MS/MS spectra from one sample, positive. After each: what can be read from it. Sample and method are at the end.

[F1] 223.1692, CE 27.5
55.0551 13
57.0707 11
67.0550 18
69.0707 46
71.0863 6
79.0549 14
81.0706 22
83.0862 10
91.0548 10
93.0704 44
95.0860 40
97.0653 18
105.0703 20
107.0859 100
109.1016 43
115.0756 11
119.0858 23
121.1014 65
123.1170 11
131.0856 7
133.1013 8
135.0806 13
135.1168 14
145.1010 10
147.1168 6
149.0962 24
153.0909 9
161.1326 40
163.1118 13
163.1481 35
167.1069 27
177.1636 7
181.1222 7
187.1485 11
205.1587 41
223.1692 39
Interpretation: Composition C14H23O2+; not identified further.
Annotated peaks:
55.0551: C4H7+
57.0707: C4H9+
67.0550: C5H7+
69.0707: C5H9+
71.0863: C5H11+
79.0549: C6H7+
81.0706: C6H9+
83.0862: C6H11+
91.0548: C7H7+
93.0704: C7H9+
95.0860: C7H11+
97.0653: C6H9O+
105.0703: C8H9+
107.0859: C8H11+
109.1016: C8H13+
115.0756: C6H11O2+
119.0858: C9H11+
121.1014: C9H13+
123.1170: C9H15+
133.1013: C10H13+ (loss of C4H10O2)
135.0806: C9H11O+ (loss of C5H12O)
135.1168: C10H15+ (loss of C4H8O2)
145.1010: C11H13+ (loss of C3H10O2)
147.1168: C11H15+ (loss of C3H8O2)
149.0962: C10H13O+ (loss of C4H10O)
153.0909: C9H13O2+ (loss of C5H10)
161.1326: C12H17+ (loss of C2H6O2)
163.1118: C11H15O+ (loss of C3H8O)
163.1481: C12H19+ (loss of C2H4O2)
167.1069: C10H15O2+ (loss of C4H8)
177.1636: C13H21+ (loss of CH2O2)
181.1222: C11H17O2+ (loss of C3H6)
187.1485: C14H19+ (loss of 2 H2O)
205.1587: C14H21O+ (loss of H2O)
223.1692: C14H23O2+ (precursor)

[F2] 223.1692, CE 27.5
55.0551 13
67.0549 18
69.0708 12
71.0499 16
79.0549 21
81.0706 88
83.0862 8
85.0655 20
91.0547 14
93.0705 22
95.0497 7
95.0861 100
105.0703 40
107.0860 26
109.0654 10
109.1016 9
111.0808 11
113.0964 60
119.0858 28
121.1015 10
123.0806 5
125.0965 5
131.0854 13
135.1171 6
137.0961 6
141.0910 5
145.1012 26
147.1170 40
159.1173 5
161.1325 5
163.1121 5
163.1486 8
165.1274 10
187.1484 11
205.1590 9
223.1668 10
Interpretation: Composition C14H23O2+; not identified further.
Annotated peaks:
55.0551: C4H7+
67.0549: C5H7+
69.0708: C5H9+
71.0499: C4H7O+
79.0549: C6H7+
81.0706: C6H9+
83.0862: C6H11+
85.0655: C5H9O+
91.0547: C7H7+
93.0705: C7H9+
95.0497: C6H7O+
95.0861: C7H11+
105.0703: C8H9+
107.0860: C8H11+
109.0654: C7H9O+
109.1016: C8H13+
111.0808: C7H11O+
113.0964: C7H13O+
119.0858: C9H11+
121.1015: C9H13+
123.0806: C8H11O+
125.0965: C8H13O+ (loss of C6H10O)
135.1171: C10H15+ (loss of C4H8O2)
137.0961: C9H13O+ (loss of C5H10O)
141.0910: C8H13O2+ (loss of C6H10)
145.1012: C11H13+ (loss of C3H10O2)
147.1170: C11H15+ (loss of C3H8O2)
159.1173: C12H15+ (loss of C2H8O2)
161.1325: C12H17+ (loss of C2H6O2)
163.1121: C11H15O+ (loss of C3H8O)
163.1486: C12H19+ (loss of C2H4O2)
165.1274: C11H17O+ (loss of C3H6O)
187.1484: C14H19+ (loss of 2 H2O)
205.1590: C14H21O+ (loss of H2O)

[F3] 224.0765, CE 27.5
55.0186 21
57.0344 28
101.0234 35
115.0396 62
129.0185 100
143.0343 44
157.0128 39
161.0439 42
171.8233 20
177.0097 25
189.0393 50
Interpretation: Ion C7H14NO7+, likely [M+NH4]+ of C7H10O7; structure open.
Annotated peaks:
55.0186: C3H3O+
57.0344: C3H5O+
101.0234: C4H5O3+
115.0396: C5H7O3+
129.0185: C5H5O4+ (loss of C2H9NO3)
143.0343: C6H7O4+ (loss of CH7NO3)
157.0128: C6H5O5+ (loss of CH9NO2)
161.0439: C6H9O5+ (loss of CH5NO2)
189.0393: C7H9O6+ (loss of H2O + NH3)

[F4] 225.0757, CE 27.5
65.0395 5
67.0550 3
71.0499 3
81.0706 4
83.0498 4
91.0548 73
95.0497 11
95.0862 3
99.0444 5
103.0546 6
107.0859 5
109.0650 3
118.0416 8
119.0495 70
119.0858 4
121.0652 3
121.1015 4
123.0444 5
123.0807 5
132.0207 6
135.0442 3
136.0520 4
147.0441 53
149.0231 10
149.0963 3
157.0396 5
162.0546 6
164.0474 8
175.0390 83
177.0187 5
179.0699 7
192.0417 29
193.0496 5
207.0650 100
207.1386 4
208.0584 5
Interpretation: C11H12O5, seen as [M+H]+. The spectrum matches Sinapic acid, O(C)c1cc(C=CC(=O)O)cc(OC)c1O (MSI level 2).
Annotated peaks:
65.0395: C5H5+
91.0548: C7H7+ benzyl/tropylium
95.0497: C6H7O+
103.0546: C8H7+
119.0495: C8H7O+
123.0444: C7H7O2+
135.0442: C8H7O2+ (loss of C3H6O3)
147.0441: C9H7O2+ coumaroyl acylium
149.0231: C8H5O3+ (loss of C3H8O2)
175.0390: C10H7O3+ (loss of CH6O2)
177.0187: C9H5O4+ (loss of C2H8O)
179.0699: C10H11O3+ (loss of CH2O2)
192.0417: C10H8O4+•
207.0650: C11H11O4+ (loss of H2O)

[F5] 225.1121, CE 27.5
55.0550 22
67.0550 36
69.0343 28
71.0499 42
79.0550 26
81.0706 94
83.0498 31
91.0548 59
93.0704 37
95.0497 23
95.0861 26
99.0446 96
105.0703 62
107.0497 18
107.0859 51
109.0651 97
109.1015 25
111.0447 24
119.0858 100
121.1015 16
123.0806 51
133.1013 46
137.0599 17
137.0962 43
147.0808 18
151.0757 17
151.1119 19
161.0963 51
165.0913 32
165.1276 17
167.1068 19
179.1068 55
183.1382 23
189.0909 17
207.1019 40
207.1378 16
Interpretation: Ion C12H17O4+, likely [M+H]+ of C12H16O4; structure open.
Annotated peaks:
55.0550: C4H7+
67.0550: C5H7+
69.0343: C4H5O+
71.0499: C4H7O+
79.0550: C6H7+
81.0706: C6H9+
83.0498: C5H7O+
91.0548: C7H7+
93.0704: C7H9+
95.0497: C6H7O+
95.0861: C7H11+
99.0446: C5H7O2+
105.0703: C8H9+
107.0497: C7H7O+
107.0859: C8H11+
109.0651: C7H9O+
109.1015: C8H13+
111.0447: C6H7O2+
119.0858: C9H11+
121.1015: C9H13+
123.0806: C8H11O+
133.1013: C10H13+ (loss of C2H4O4)
137.0599: C8H9O2+ (loss of C4H8O2)
137.0962: C9H13O+ (loss of C3H4O3)
147.0808: C10H11O+ (loss of C2H6O3)
151.0757: C9H11O2+ (loss of C3H6O2)
151.1119: C10H15O+ (loss of C2H2O3)
161.0963: C11H13O+ (loss of CH2O2 + H2O)
165.0913: C10H13O2+ (loss of C2H4O2)
167.1068: C10H15O2+ (loss of C2H2O2)
179.1068: C11H15O2+ (loss of CH2O2)
189.0909: C12H13O2+ (loss of 2 H2O)
207.1019: C12H15O3+ (loss of H2O)

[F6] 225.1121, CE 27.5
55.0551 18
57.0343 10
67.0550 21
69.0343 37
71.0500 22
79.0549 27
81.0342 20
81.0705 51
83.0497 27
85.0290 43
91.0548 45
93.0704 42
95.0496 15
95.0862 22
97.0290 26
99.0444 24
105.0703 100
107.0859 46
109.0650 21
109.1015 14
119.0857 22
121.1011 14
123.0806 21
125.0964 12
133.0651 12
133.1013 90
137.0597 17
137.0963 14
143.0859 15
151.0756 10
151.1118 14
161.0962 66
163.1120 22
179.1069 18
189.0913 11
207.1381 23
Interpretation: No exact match. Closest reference: Jasmonic acid, CCC=CCC1C(=O)CCC1CC(=O)O ([M+H]+ 211.1329), shifted by +13.9793 (+O -H2). (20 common, 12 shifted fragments) So [M+H]+ of C12H16O4. Most simply CH2 oxidized to a carbonyl, position undetermined. The formula is firmer than the structure.
Annotated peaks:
55.0551: C4H7+
57.0343: C3H5O+
67.0550: C5H7+
69.0343: C4H5O+
71.0500: C4H7O+
79.0549: C6H7+
81.0342: C5H5O+
81.0705: C6H9+
83.0497: C5H7O+
85.0290: C4H5O2+
91.0548: C7H7+
93.0704: C7H9+
95.0496: C6H7O+
95.0862: C7H11+
97.0290: C5H5O2+
99.0444: C5H7O2+
105.0703: C8H9+
107.0859: C8H11+
109.0650: C7H9O+
109.1015: C8H13+
119.0857: C9H11+
121.1011: C9H13+
123.0806: C8H11O+
133.0651: C9H9O+ (loss of C3H8O3)
133.1013: C10H13+ (loss of C2H4O4)
137.0597: C8H9O2+ (loss of C4H8O2)
137.0963: C9H13O+ (loss of C3H4O3)
151.0756: C9H11O2+ (loss of C3H6O2)
151.1118: C10H15O+ (loss of C2H2O3)
161.0962: C11H13O+ (loss of CH2O2 + H2O)

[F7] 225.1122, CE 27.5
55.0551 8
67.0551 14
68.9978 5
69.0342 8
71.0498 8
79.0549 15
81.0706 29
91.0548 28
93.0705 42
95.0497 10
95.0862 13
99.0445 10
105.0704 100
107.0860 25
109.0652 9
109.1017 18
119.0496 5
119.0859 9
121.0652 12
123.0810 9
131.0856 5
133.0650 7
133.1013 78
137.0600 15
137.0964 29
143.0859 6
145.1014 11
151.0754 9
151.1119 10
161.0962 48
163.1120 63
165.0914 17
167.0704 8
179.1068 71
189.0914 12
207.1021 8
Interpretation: Ion C12H17O4+, likely [M+H]+ of C12H16O4; structure open.
Annotated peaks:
55.0551: C4H7+
67.0551: C5H7+
68.9978: C3HO2+
69.0342: C4H5O+
71.0498: C4H7O+
79.0549: C6H7+
81.0706: C6H9+
91.0548: C7H7+
93.0705: C7H9+
95.0497: C6H7O+
95.0862: C7H11+
99.0445: C5H7O2+
105.0704: C8H9+
107.0860: C8H11+
109.0652: C7H9O+
109.1017: C8H13+
119.0496: C8H7O+
119.0859: C9H11+
121.0652: C8H9O+
123.0810: C8H11O+
131.0856: C10H11+ (loss of C2H6O4)
133.0650: C9H9O+ (loss of C3H8O3)
133.1013: C10H13+ (loss of C2H4O4)
137.0600: C8H9O2+ (loss of C4H8O2)
137.0964: C9H13O+ (loss of C3H4O3)
143.0859: C11H11+ (loss of CH6O4)
145.1014: C11H13+ (loss of CH4O4)
151.0754: C9H11O2+ (loss of C3H6O2)
151.1119: C10H15O+ (loss of C2H2O3)
161.0962: C11H13O+ (loss of CH2O2 + H2O)
163.1120: C11H15O+ (loss of CH2O3)
165.0914: C10H13O2+ (loss of C2H4O2)
167.0704: C9H11O3+ (loss of C3H6O)
179.1068: C11H15O2+ (loss of CH2O2)
189.0914: C12H13O2+ (loss of 2 H2O)
207.1021: C12H15O3+ (loss of H2O)

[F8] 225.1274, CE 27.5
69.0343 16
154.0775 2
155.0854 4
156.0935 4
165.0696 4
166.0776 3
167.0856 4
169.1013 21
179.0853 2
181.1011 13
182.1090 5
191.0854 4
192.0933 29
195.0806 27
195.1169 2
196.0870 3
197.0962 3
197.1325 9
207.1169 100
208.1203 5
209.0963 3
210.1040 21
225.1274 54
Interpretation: Composition C16H17O+; not identified further.
Annotated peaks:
69.0343: C4H5O+
165.0696: C13H9+ (loss of C3H8O)
167.0856: C13H11+ (loss of C3H6O)
169.1013: C13H13+ (loss of C3H4O)
181.1011: C14H13+ (loss of C2H4O)
192.0933: C15H12+•
195.0806: C14H11O+ (loss of C2H6)
197.1325: C15H17+ (loss of CO)
207.1169: C16H15+ (loss of H2O)
210.1040: C15H14O+•
225.1274: C16H17O+ (precursor)

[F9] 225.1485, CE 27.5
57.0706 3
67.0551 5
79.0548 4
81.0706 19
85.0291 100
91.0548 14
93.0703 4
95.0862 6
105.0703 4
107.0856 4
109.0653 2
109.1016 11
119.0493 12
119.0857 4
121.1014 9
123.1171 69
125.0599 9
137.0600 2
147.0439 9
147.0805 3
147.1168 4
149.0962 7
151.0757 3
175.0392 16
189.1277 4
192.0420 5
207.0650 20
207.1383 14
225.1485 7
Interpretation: Ion C13H21O3+, likely [M+H]+ of C13H20O3; structure open.
Annotated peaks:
67.0551: C5H7+
81.0706: C6H9+
85.0291: C4H5O2+
91.0548: C7H7+
95.0862: C7H11+
105.0703: C8H9+
109.1016: C8H13+
119.0493: C8H7O+
119.0857: C9H11+
121.1014: C9H13+
123.1171: C9H15+
125.0599: C7H9O2+
147.1168: C11H15+ (loss of C2H6O3)
149.0962: C10H13O+ (loss of C3H8O2)
207.1383: C13H19O2+ (loss of H2O)
225.1485: C13H21O3+ (precursor)

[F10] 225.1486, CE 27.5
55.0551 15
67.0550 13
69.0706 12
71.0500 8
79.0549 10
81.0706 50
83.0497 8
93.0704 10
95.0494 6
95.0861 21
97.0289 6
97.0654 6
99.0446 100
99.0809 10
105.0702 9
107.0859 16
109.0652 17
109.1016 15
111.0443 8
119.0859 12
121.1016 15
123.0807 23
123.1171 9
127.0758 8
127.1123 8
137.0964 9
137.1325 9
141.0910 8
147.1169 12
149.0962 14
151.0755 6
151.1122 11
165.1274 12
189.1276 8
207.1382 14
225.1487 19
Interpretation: Composition C13H21O3+; not identified further.
Annotated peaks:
55.0551: C4H7+
67.0550: C5H7+
69.0706: C5H9+
71.0500: C4H7O+
79.0549: C6H7+
81.0706: C6H9+
83.0497: C5H7O+
93.0704: C7H9+
95.0494: C6H7O+
95.0861: C7H11+
97.0289: C5H5O2+
97.0654: C6H9O+
99.0446: C5H7O2+
99.0809: C6H11O+
105.0702: C8H9+
107.0859: C8H11+
109.0652: C7H9O+
109.1016: C8H13+
111.0443: C6H7O2+
119.0859: C9H11+
121.1016: C9H13+
123.0807: C8H11O+
123.1171: C9H15+
127.0758: C7H11O2+ (loss of C6H10O)
127.1123: C8H15O+ (loss of C5H6O2)
137.0964: C9H13O+ (loss of C4H8O2)
137.1325: C10H17+ (loss of C3H4O3)
141.0910: C8H13O2+ (loss of C5H8O)
147.1169: C11H15+ (loss of C2H6O3)
149.0962: C10H13O+ (loss of C3H8O2)
151.0755: C9H11O2+ (loss of C4H10O)
151.1122: C10H15O+ (loss of C3H6O2)
165.1274: C11H17O+ (loss of C2H4O2)
189.1276: C13H17O+ (loss of 2 H2O)
207.1382: C13H19O2+ (loss of H2O)
225.1487: C13H21O3+ (precursor)

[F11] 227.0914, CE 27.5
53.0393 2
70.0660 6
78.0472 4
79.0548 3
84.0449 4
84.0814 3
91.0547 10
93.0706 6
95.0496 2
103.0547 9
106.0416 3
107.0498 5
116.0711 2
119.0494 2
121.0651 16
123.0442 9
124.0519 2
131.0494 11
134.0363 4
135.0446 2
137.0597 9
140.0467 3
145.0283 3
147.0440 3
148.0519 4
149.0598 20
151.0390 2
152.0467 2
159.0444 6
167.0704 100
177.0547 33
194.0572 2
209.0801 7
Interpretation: Ion C11H15O5+, likely [M+H]+ of C11H14O5; structure open.
Annotated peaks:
91.0547: C7H7+
93.0706: C7H9+
103.0547: C8H7+
107.0498: C7H7O+
121.0651: C8H9O+
123.0442: C7H7O2+
131.0494: C9H7O+ (loss of C2H8O4)
137.0597: C8H9O2+ (loss of C3H6O3)
149.0598: C9H9O2+ (loss of C2H6O3)
159.0444: C10H7O2+ (loss of CH8O3)
167.0704: C9H11O3+ (loss of C2H4O2)
177.0547: C10H9O3+ (loss of CH6O2)

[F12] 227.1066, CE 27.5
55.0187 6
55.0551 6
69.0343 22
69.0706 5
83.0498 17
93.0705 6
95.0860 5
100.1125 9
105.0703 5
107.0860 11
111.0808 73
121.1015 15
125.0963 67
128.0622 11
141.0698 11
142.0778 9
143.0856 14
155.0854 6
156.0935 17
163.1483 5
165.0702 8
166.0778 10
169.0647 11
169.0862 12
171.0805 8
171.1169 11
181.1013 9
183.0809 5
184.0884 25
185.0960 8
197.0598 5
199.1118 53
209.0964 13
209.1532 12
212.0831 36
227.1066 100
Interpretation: Composition C15H15O2+; not identified further.
Annotated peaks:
55.0187: C3H3O+
55.0551: C4H7+
69.0343: C4H5O+
69.0706: C5H9+
83.0498: C5H7O+
93.0705: C7H9+
95.0860: C7H11+
105.0703: C8H9+
107.0860: C8H11+
111.0808: C7H11O+
128.0622: C10H8+•
141.0698: C11H9+ (loss of C4H6O2)
142.0778: C11H10+•
143.0856: C11H11+ (loss of C4H4O2)
155.0854: C12H11+ (loss of C3H4O2)
156.0935: C12H12+•
165.0702: C13H9+ (loss of C2H6O2)
166.0778: C13H10+•
169.0647: C12H9O+ (loss of C3H6O)
171.0805: C12H11O+ (loss of C3H4O)
171.1169: C13H15+ (loss of C2O2)
181.1013: C14H13+ (loss of CH2O2)
183.0809: C13H11O+ (loss of C2H4O)
184.0884: C13H12O+•
185.0960: C13H13O+ (loss of C2H2O)
197.0598: C13H9O2+ (loss of C2H6)
199.1118: C14H15O+ (loss of CO)
209.0964: C15H13O+ (loss of H2O)
212.0831: C14H12O2+•
227.1066: C15H15O2+ (precursor)

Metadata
Species named by the depositors: Schisandra chinensis
Mass spectrometer: Q Exactive
Dataset: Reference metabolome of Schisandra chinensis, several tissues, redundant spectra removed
